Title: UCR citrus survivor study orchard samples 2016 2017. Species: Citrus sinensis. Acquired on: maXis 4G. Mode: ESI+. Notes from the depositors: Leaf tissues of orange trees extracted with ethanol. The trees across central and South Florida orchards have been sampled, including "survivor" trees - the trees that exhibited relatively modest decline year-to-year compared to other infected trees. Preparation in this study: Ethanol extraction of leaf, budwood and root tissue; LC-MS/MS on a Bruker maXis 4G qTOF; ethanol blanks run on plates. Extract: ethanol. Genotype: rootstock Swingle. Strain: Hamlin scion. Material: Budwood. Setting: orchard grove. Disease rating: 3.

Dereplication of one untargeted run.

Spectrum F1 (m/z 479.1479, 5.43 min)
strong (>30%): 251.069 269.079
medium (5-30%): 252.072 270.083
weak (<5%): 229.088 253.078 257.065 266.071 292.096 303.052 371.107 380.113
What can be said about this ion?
Composition C28H24NaO6+; not identified further. Class: Coumarins and derivatives. Estimated probability 0.99.

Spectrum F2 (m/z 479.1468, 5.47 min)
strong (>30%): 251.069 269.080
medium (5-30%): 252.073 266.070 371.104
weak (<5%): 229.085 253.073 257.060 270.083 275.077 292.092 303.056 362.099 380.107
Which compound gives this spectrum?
Composition C28H24NaO6+; not identified further. Class: Coumarins and derivatives. Estimated probability 0.99.

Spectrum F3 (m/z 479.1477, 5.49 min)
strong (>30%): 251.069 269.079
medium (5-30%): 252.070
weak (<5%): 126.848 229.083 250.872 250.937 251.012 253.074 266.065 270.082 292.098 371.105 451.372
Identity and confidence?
Composition C28H24NaO6+; not identified further. Class: Coumarins and derivatives. Estimated probability 0.99.

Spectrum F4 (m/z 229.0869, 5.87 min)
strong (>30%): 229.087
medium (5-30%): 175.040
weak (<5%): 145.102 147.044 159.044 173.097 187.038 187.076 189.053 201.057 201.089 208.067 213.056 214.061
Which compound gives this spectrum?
Composition C14H13O3+; not identified further. Estimated probability 1.00.
Peak assignments: 229.087 = precursor; 201.089 = C13H13O2+ (CO lost); 189.053 = C11H9O3+ (C3H4 lost); 187.076 = C12H11O2+ (C2H2O lost); 187.038 = C11H7O3+ (C3H6 lost); 175.040 = C10H7O3+ (C4H6 lost); 173.097 = C12H13O+ (C2O2 lost); 159.044 = C10H7O2+ (C4H6O lost); 147.044 = C9H7O2+ (C5H6O lost); 145.102 = C11H13+ (C3O3 lost)

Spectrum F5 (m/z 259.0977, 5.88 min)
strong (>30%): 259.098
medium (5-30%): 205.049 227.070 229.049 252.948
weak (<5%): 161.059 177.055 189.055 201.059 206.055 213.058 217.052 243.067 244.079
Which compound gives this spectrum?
Composition C15H15O4+; not identified further. Estimated probability 0.98.
Ranked candidates for C15H14O4 [M+H]+: 5-Methoxyseselin, COc1cc2c(c3oc(=O)ccc13)C=CC(C)(C)O2 (7%); 4-methoxy-8,8-dimethylpyrano[2,3-f]chromen-2-one, COc1cc(=O)oc2c3c(ccc12)OC(C)(C)C=C3 (5%); Alloxanthoxyletin, COc1cc2oc(=O)ccc2c2c1C=CC(C)(C)O2 (4%); Xanthoxyletin, COc1c2c(cc3oc(=O)ccc13)OC(C)(C)C=C2 (4%); not listed (80%)
Peak assignments: 259.098 = precursor; 229.049 = C13H9O4+ (C2H6 lost); 227.070 = C14H11O3+ (CH4O lost); 205.049 = C11H9O4+ (C4H6 lost); 189.055 = C11H9O3+ (C4H6O lost); 177.055 = C10H9O3+ (C5H6O lost); 161.059 = C10H9O2+ (C5H6O2 lost)

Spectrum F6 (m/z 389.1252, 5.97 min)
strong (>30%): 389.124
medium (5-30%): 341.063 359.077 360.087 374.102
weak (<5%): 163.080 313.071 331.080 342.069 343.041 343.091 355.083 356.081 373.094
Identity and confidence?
5-Demethylnobiletin, COc1ccc(-c2cc(=O)c3c(O)c(OC)c(OC)c(OC)c3o2)cc1OC or a close isomer (C20H20O8, [M+H]+). Class: Flavonoids. Estimated probability 0.93.
Ranked candidates for C20H20O8 [M+H]+: 5-Demethylnobiletin, COc1ccc(-c2cc(=O)c3c(O)c(OC)c(OC)c(OC)c3o2)cc1OC (40%); UNII-8YB4C23QVN, COc1ccc(-c2cc(=O)c3c(OC)c(OC)c(O)c(OC)c3o2)cc1OC (7%); not listed (53%)
Peak assignments: 389.124 = precursor; 373.094 = C19H17O8+ (CH4 lost); 359.077 = C18H15O8+ (C2H6 lost); 355.083 = C19H15O7+ (CH6O lost); 341.063 = C18H13O7+ (C2H8O lost); 331.080 = C17H15O7+ (C3H6O lost); 313.071 = C17H13O6+ (C3H8O2 lost)

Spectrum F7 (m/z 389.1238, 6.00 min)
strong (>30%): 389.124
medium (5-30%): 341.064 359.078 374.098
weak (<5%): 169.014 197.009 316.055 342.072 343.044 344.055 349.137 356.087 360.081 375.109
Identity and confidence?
C20H20O8, [M+H]+: 5-Demethylnobiletin or an isomer (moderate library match). c1(=O)cc(-c2ccc(OC)c(OC)c2)oc2c(OC)c(OC)c(OC)c(O)c12. Class: Phenylpropanoids and polyketides / Flavonoids.
Peak assignments: 389.124 = precursor; 359.078 = C18H15O8+ (C2H6 lost); 341.064 = C18H13O7+ (C2H8O lost); 197.009 = C8H5O6+; 169.014 = C7H5O5+

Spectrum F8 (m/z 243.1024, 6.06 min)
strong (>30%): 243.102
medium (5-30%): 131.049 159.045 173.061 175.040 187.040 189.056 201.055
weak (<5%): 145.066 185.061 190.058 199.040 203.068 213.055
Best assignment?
Composition C15H15O3+; not identified further. Class: Coumarins and derivatives. Estimated probability 1.00.
Peak assignments: 243.102 = precursor; 213.055 = C13H9O3+ (C2H6 lost); 201.055 = C12H9O3+ (C3H6 lost); 199.040 = C12H7O3+ (C3H8 lost); 189.056 = C11H9O3+ (C4H6 lost); 187.040 = C11H7O3+ (C4H8 lost); 175.040 = C10H7O3+ (C5H8 lost); 173.061 = C11H9O2+ (C4H6O lost); 145.066 = C10H9O+ (C5H6O2 lost); 131.049 = C9H7O+

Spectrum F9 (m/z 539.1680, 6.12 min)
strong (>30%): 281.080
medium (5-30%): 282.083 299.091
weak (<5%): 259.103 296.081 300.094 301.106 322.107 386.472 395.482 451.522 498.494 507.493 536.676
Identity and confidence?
Composition C30H28NaO8+; not identified further. Estimated probability 0.99.

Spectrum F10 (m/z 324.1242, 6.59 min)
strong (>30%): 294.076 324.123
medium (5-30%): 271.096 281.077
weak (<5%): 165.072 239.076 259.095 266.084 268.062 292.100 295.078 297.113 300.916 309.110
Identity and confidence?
Composition C19H18NO4+; not identified further. Estimated probability 0.96.
Peak assignments: 324.123 = precursor; 297.113 = C18H17O4+ (HCN lost); 294.076 = C17H12NO4+ (C2H6 lost); 271.096 = C16H15O4+ (C3H3N lost); 259.095 = C15H15O4+ (C4H3N lost)

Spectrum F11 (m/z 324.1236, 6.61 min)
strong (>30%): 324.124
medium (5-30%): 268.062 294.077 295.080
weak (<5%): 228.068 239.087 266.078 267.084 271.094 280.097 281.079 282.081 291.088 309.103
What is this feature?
Composition C19H18NO4+; not identified further. Class: Quinolines and derivatives. Estimated probability 1.00.
Peak assignments: 324.124 = precursor; 294.077 = C17H12NO4+ (C2H6 lost); 281.079 = C17H13O4+ (C2H5N lost); 280.097 = C17H14NO3+ (C2H4O lost); 271.094 = C16H15O4+ (C3H3N lost); 268.062 = C15H10NO4+ (C4H8 lost)

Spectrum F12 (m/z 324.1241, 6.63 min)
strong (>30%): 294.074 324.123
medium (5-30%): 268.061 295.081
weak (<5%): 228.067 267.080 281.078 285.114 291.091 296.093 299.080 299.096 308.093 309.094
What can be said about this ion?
Composition C19H18NO4+; not identified further. Estimated probability 0.96.
Peak assignments: 324.123 = precursor; 308.093 = C18H14NO4+ (CH4 lost); 296.093 = C17H14NO4+ (C2H4 lost); 294.074 = C17H12NO4+ (C2H6 lost); 285.114 = C17H17O4+ (C2HN lost); 281.078 = C17H13O4+ (C2H5N lost); 268.061 = C15H10NO4+ (C4H8 lost)

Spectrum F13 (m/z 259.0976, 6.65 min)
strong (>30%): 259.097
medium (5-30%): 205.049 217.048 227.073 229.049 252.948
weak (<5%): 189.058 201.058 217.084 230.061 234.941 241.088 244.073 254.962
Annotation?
Composition C15H15O4+; not identified further. Estimated probability 0.97.
Ranked candidates for C15H14O4 [M+H]+: 5-Methoxyseselin, COc1cc2c(c3oc(=O)ccc13)C=CC(C)(C)O2 (6%); Alloxanthoxyletin, COc1cc2oc(=O)ccc2c2c1C=CC(C)(C)O2 (4%); not listed (90%)
Peak assignments: 259.097 = precursor; 241.088 = C15H13O3+ (H2O lost); 229.049 = C13H9O4+ (C2H6 lost); 217.084 = C13H13O3+ (C2H2O lost); 217.048 = C12H9O4+ (C3H6 lost); 205.049 = C11H9O4+ (C4H6 lost)

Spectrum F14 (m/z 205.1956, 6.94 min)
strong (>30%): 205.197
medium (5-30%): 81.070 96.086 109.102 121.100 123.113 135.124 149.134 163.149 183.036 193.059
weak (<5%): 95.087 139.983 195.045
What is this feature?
Composition C15H25+; not identified further. Estimated probability 1.00.
Peak assignments: 205.197 = precursor; 163.149 = C12H19+ (C3H6 lost); 149.134 = C11H17+ (C4H8 lost); 121.100 = C9H13+ (C6H12 lost); 109.102 = C8H13+ (C7H12 lost); 95.087 = C7H11+; 81.070 = C6H9+

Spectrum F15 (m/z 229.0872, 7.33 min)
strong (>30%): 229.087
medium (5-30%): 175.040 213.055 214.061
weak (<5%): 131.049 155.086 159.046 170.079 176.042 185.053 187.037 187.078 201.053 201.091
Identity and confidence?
Ion C14H13O3+, likely [M+H]+ of C14H12O3; structure open. Estimated probability 0.92.
Ranked candidates for C14H12O3 [M+H]+: Seselin, CC1(C)C=Cc2c(ccc3ccc(=O)oc23)O1 (18%); Xanthyletin, CC1(C)C=Cc2cc3ccc(=O)oc3cc2O1 (11%); not listed (71%)
Peak assignments: 229.087 = precursor; 213.055 = C13H9O3+ (CH4 lost); 201.091 = C13H13O2+ (CO lost); 201.053 = C12H9O3+ (C2H4 lost); 187.037 = C11H7O3+ (C3H6 lost); 175.040 = C10H7O3+ (C4H6 lost); 155.086 = C12H11+ (C2H2O3 lost); 131.049 = C9H7O+ (C5H6O2 lost)

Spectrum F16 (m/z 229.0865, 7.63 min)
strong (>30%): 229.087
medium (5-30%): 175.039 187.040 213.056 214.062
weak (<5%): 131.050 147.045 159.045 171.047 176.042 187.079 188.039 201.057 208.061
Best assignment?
Ion C14H13O3+, likely [M+H]+ of C14H12O3; structure open. Estimated probability 0.91.
Ranked candidates for C14H12O3 [M+H]+: Seselin, CC1(C)C=Cc2c(ccc3ccc(=O)oc23)O1 (18%); Xanthyletin, CC1(C)C=Cc2cc3ccc(=O)oc3cc2O1 (11%); not listed (71%)
Peak assignments: 229.087 = precursor; 213.056 = C13H9O3+ (CH4 lost); 187.040 = C11H7O3+ (C3H6 lost); 175.039 = C10H7O3+ (C4H6 lost); 159.045 = C10H7O2+ (C4H6O lost); 131.050 = C9H7O+ (C5H6O2 lost)

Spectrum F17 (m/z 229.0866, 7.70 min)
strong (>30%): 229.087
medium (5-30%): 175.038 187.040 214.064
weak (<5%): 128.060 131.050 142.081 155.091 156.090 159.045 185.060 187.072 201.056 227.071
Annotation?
Composition C14H13O3+; not identified further. Class: Coumarins and derivatives. Estimated probability 0.99.
Peak assignments: 229.087 = precursor; 187.040 = C11H7O3+ (C3H6 lost); 185.060 = C12H9O2+ (C2H4O lost); 175.038 = C10H7O3+ (C4H6 lost); 159.045 = C10H7O2+ (C4H6O lost); 131.050 = C9H7O+ (C5H6O2 lost)

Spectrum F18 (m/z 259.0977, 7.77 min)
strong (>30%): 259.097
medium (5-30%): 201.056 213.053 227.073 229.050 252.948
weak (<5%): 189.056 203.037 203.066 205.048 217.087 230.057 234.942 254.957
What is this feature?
Composition C15H15O4+; not identified further. Possibly formed in the source. Estimated probability 0.96.
Peak assignments: 259.097 = precursor; 229.050 = C13H9O4+ (C2H6 lost); 217.087 = C13H13O3+ (C2H2O lost); 213.053 = C13H9O3+ (C2H6O lost); 205.048 = C11H9O4+ (C4H6 lost); 201.056 = C12H9O3+ (C3H6O lost)

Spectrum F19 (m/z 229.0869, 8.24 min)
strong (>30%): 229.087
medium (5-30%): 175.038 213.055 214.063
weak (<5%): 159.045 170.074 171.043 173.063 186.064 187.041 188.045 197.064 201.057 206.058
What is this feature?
Composition C14H13O3+; not identified further. Estimated probability 0.91.
Peak assignments: 229.087 = precursor; 213.055 = C13H9O3+ (CH4 lost); 175.038 = C10H7O3+ (C4H6 lost); 171.043 = C11H7O2+ (C3H6O lost)

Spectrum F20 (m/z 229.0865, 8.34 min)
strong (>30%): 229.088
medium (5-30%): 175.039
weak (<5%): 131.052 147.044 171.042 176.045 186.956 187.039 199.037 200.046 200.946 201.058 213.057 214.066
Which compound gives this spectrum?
Composition C14H13O3+; not identified further. Class: Coumarins and derivatives. Estimated probability 0.99.
Ranked candidates: Marmesin, CC(C)(O)C1Cc2cc3ccc(=O)oc3cc2O1 as [M+H-H2O]+ (22%); angenomalin, C=C(C)C1Cc2c(ccc3ccc(=O)oc23)O1 as [M+H]+ (7%); 2-prop-1-en-2-yl-2,3-dihydrofuro[2,3-g]chromen-6-one, C=C(C)C1Cc2cc3oc(=O)ccc3cc2O1 as [M+H]+ (5%); not listed (66%)
Peak assignments: 229.088 = precursor; 187.039 = C11H7O3+ (C3H6 lost); 175.039 = C10H7O3+ (C4H6 lost); 171.042 = C11H7O2+ (C3H6O lost); 147.044 = C9H7O2+ (C5H6O lost)

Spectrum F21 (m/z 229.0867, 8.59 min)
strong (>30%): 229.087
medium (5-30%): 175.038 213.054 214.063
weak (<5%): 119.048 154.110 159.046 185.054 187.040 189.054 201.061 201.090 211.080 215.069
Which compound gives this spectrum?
Composition C14H13O3+; not identified further. Estimated probability 0.99.
Ranked candidates: Seselin, CC1(C)C=Cc2c(ccc3ccc(=O)oc23)O1 as [M+H]+ (10%); Marmesin, CC(C)(O)C1Cc2cc3ccc(=O)oc3cc2O1 as [M+H-H2O]+ (7%); not listed (83%)
Peak assignments: 229.087 = precursor; 213.054 = C13H9O3+ (CH4 lost); 201.090 = C13H13O2+ (CO lost); 189.054 = C11H9O3+ (C3H4 lost); 187.040 = C11H7O3+ (C3H6 lost); 175.038 = C10H7O3+ (C4H6 lost); 119.048 = C8H7O+

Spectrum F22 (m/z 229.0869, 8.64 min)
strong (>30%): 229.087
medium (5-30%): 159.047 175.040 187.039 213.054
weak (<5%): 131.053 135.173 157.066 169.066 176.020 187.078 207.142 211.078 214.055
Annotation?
Composition C14H13O3+; not identified further. Estimated probability 0.97.
Ranked candidates: angenomalin, C=C(C)C1Cc2c(ccc3ccc(=O)oc23)O1 as [M+H]+ (14%); 2-prop-1-en-2-yl-2,3-dihydrofuro[2,3-g]chromen-6-one, C=C(C)C1Cc2cc3oc(=O)ccc3cc2O1 as [M+H]+ (8%); Marmesin, CC(C)(O)C1Cc2cc3ccc(=O)oc3cc2O1 as [M+H-H2O]+ (5%); not listed (73%)
Peak assignments: 229.087 = precursor; 213.054 = C13H9O3+ (CH4 lost); 187.039 = C11H7O3+ (C3H6 lost); 175.040 = C10H7O3+ (C4H6 lost); 169.066 = C12H9O+ (C2H4O2 lost); 157.066 = C11H9O+ (C3H4O2 lost)

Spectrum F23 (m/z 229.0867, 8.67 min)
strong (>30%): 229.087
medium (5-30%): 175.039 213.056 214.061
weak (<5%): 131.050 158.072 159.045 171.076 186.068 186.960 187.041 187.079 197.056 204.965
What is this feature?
Composition C14H13O3+; not identified further. Estimated probability 0.97.
Ranked candidates for C14H12O3 [M+H]+: angenomalin, C=C(C)C1Cc2c(ccc3ccc(=O)oc23)O1 (14%); 2-prop-1-en-2-yl-2,3-dihydrofuro[2,3-g]chromen-6-one, C=C(C)C1Cc2cc3oc(=O)ccc3cc2O1 (13%); not listed (73%)
Peak assignments: 229.087 = precursor; 213.056 = C13H9O3+ (CH4 lost); 175.039 = C10H7O3+ (C4H6 lost); 159.045 = C10H7O2+ (C4H6O lost); 131.050 = C9H7O+ (C5H6O2 lost)

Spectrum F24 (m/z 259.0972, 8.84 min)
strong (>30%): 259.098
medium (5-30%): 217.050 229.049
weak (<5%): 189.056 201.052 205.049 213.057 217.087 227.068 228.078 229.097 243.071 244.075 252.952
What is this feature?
Composition C15H15O4+; not identified further. Estimated probability 0.97.
Ranked candidates for C15H14O4 [M+H]+: 5-Methoxyseselin, COc1cc2c(c3oc(=O)ccc13)C=CC(C)(C)O2 (20%); Alloxanthoxyletin, COc1cc2oc(=O)ccc2c2c1C=CC(C)(C)O2 (5%); Xanthoxyletin, COc1c2c(cc3oc(=O)ccc13)OC(C)(C)C=C2 (5%); not listed (70%)
Peak assignments: 259.098 = precursor; 229.049 = C13H9O4+ (C2H6 lost); 227.068 = C14H11O3+ (CH4O lost); 217.087 = C13H13O3+ (C2H2O lost); 217.050 = C12H9O4+ (C3H6 lost); 205.049 = C11H9O4+ (C4H6 lost); 189.056 = C11H9O3+ (C4H6O lost)

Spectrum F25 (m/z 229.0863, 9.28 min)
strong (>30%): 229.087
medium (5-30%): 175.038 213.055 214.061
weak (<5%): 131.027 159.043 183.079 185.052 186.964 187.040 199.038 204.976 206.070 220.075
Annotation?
Composition C14H13O3+; not identified further. Estimated probability 1.00.
Ranked candidates: Marmesin, CC(C)(O)C1Cc2cc3ccc(=O)oc3cc2O1 as [M+H-H2O]+ (10%); angenomalin, C=C(C)C1Cc2c(ccc3ccc(=O)oc23)O1 as [M+H]+ (5%); Seselin, CC1(C)C=Cc2c(ccc3ccc(=O)oc23)O1 as [M+H]+ (5%); not listed (80%)
Peak assignments: 229.087 = precursor; 213.055 = C13H9O3+ (CH4 lost); 199.038 = C12H7O3+ (C2H6 lost); 187.040 = C11H7O3+ (C3H6 lost); 183.079 = C13H11O+ (CH2O2 lost); 175.038 = C10H7O3+ (C4H6 lost); 159.043 = C10H7O2+ (C4H6O lost)

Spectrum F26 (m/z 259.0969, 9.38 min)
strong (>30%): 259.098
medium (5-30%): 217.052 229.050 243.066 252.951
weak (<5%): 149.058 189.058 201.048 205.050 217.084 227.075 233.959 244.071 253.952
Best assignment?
Composition C15H15O4+; not identified further. Class: Coumarins and derivatives. Estimated probability 0.97.
Ranked candidates for C15H14O4 [M+H]+: 5-Methoxyseselin, COc1cc2c(c3oc(=O)ccc13)C=CC(C)(C)O2 (8%); 4-methoxy-8,8-dimethylpyrano[2,3-f]chromen-2-one, COc1cc(=O)oc2c3c(ccc12)OC(C)(C)C=C3 (7%); Xanthoxyletin, COc1c2c(cc3oc(=O)ccc13)OC(C)(C)C=C2 (6%); Alloxanthoxyletin, COc1cc2oc(=O)ccc2c2c1C=CC(C)(C)O2 (3%); not listed (76%)
Peak assignments: 259.098 = precursor; 243.066 = C14H11O4+ (CH4 lost); 229.050 = C13H9O4+ (C2H6 lost); 217.084 = C13H13O3+ (C2H2O lost); 205.050 = C11H9O4+ (C4H6 lost)

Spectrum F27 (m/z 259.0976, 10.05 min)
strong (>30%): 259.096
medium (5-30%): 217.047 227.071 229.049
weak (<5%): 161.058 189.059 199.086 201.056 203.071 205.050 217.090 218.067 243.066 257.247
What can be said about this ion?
Composition C15H15O4+; not identified further. Class: Coumarins and derivatives. Estimated probability 0.96.
Ranked candidates for C15H14O4 [M+H]+: 5-Methoxyseselin, COc1cc2c(c3oc(=O)ccc13)C=CC(C)(C)O2 (10%); Xanthoxyletin, COc1c2c(cc3oc(=O)ccc13)OC(C)(C)C=C2 (9%); 4-methoxy-8,8-dimethylpyrano[2,3-f]chromen-2-one, COc1cc(=O)oc2c3c(ccc12)OC(C)(C)C=C3 (9%); Luvangetin, COc1c2c(cc3ccc(=O)oc13)C=CC(C)(C)O2 (3%); not listed (69%)
Peak assignments: 259.096 = precursor; 243.066 = C14H11O4+ (CH4 lost); 229.049 = C13H9O4+ (C2H6 lost); 227.071 = C14H11O3+ (CH4O lost); 205.050 = C11H9O4+ (C4H6 lost); 203.071 = C12H11O3+ (C3H4O lost); 201.056 = C12H9O3+ (C3H6O lost); 161.058 = C10H9O2+ (C5H6O2 lost)

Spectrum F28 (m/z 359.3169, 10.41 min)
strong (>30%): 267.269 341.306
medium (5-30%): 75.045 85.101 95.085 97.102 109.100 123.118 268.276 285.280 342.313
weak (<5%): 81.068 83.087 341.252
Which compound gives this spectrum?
Composition C21H43O4+; not identified further. Class: Glycerolipids. Estimated probability 1.00.
Peak assignments: 341.306 = C21H41O3+ (H2O lost); 285.280 = C18H37O2+ (C3H6O2 lost); 267.269 = C18H35O+ (C3H8O3 lost); 123.118 = C9H15+; 109.100 = C8H13+; 97.102 = C7H13+; 95.085 = C7H11+; 85.101 = C6H13+; 75.045 = C3H7O2+

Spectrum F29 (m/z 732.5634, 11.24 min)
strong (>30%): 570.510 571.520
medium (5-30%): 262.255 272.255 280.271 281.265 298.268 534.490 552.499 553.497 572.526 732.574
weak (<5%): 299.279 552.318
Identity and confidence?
Ion C40H78NO10+, likely [M+H]+ of C40H77NO10; structure open. Class: Sphingolipids. Estimated probability 0.93.
Peak assignments: 572.526 = C34H70NO5+; 570.510 = C34H68NO5+; 553.497 = C38H65O2+; 552.499 = C34H66NO4+; 534.490 = C34H64NO3+

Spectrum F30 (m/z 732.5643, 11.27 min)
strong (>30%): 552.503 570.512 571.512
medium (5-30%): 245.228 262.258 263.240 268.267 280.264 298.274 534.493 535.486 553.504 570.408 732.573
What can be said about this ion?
Ion C40H78NO10+, likely [M+H]+ of C40H77NO10; structure open. Class: Sphingolipids. Estimated probability 0.94.
Peak assignments: 570.512 = C34H68NO5+; 552.503 = C34H66NO4+; 535.486 = C38H63O+; 298.274 = C18H36NO2+; 280.264 = C18H34NO+

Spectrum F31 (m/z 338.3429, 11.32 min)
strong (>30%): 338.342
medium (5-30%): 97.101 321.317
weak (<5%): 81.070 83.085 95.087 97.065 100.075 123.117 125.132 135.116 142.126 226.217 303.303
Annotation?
Ion C22H44NO+, likely [M+H]+ of C22H43NO; structure open. Class: Fatty Acyls. Estimated probability 0.96.
Peak assignments: 338.342 = precursor; 321.317 = C22H41O+ (NH3 lost); 303.303 = C22H39+ (H2O + NH3 lost); 226.217 = C14H28NO+; 135.116 = C10H15+; 125.132 = C9H17+; 123.117 = C9H15+; 100.075 = C5H10NO+; 97.101 = C7H13+; 97.065 = C6H9O+; 83.085 = C6H11+; 81.070 = C6H9+

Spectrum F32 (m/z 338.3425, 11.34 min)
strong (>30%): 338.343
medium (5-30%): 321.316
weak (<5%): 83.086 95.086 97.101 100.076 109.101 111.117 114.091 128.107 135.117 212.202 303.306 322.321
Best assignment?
[M+H]+ of FA 22:1 amide, C22H43NO; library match, given at the level the spectrum supports.
Peak assignments: 338.343 = precursor; 321.316 = C22H41O+ (NH3 lost); 303.306 = C22H39+ (H2O + NH3 lost); 212.202 = C13H26NO+; 135.117 = C10H15+; 128.107 = C7H14NO+; 114.091 = C6H12NO+; 111.117 = C8H15+; 109.101 = C8H13+; 100.076 = C5H10NO+; 97.101 = C7H13+; 95.086 = C7H11+; 83.086 = C6H11+

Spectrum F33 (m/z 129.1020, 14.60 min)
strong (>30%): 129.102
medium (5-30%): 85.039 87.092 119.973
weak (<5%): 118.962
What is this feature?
Ion C6H13N2O+, likely [M+H]+ of C6H12N2O; structure open. Estimated probability 0.94.
Ranked candidates for C6H12N2O [M+H]+: 1-Acetylpiperazine, CC(=O)N1CCNCC1 (13%); not listed (87%)
Peak assignments: 129.102 = precursor; 87.092 = C4H11N2+ (C2H2O lost); 85.039 = C3H5N2O+ (C3H8 lost)

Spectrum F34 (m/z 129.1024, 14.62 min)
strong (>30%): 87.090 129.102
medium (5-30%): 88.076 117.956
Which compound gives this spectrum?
Composition C6H13N2O+; not identified further. Estimated probability 1.00.
Peak assignments: 129.102 = precursor; 88.076 = C4H10NO+ (C2H3N lost); 87.090 = C4H11N2+ (C2H2O lost)
